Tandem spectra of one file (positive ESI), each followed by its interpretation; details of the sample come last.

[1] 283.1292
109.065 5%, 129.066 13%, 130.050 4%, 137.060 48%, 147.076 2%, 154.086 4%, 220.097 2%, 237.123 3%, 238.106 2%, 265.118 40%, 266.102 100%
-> Ion C13H19N2O5+, likely [M+H]+ of C13H18N2O5; structure open. Eluted at 5.7 min.
Fragment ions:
266.102: C13H16NO5+ loss of NH3
265.118: C13H17N2O4+ loss of H2O
137.060: C8H9O2+
130.050: C5H8NO3+
129.066: C5H9N2O2+
109.065: C7H9O+

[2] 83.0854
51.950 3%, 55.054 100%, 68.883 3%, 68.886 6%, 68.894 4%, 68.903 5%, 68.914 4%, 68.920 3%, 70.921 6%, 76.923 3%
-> Composition C6H11+; not identified further. Eluted at 5.7 min.
Fragment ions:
55.054: C4H7+ loss of C2H4

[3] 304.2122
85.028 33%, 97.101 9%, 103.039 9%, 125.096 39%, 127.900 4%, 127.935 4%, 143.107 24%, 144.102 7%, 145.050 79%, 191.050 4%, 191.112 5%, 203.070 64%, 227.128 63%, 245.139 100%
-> Composition C15H30NO5+; not identified further. Eluted at 5.9 min.
Fragment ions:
245.139: C12H21O5+ loss of C3H9N
227.128: C12H19O4+ loss of C3H11NO
145.050: C6H9O4+
144.102: C7H14NO2+
143.107: C8H15O2+
125.096: C8H13O+
103.039: C4H7O3+
97.101: C7H13+
85.028: C4H5O2+

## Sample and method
Instrument: LTQ Orbitrap
Run type: pooled QC
Method: positive ionization, DDA, LTQ Orbitrap
Title: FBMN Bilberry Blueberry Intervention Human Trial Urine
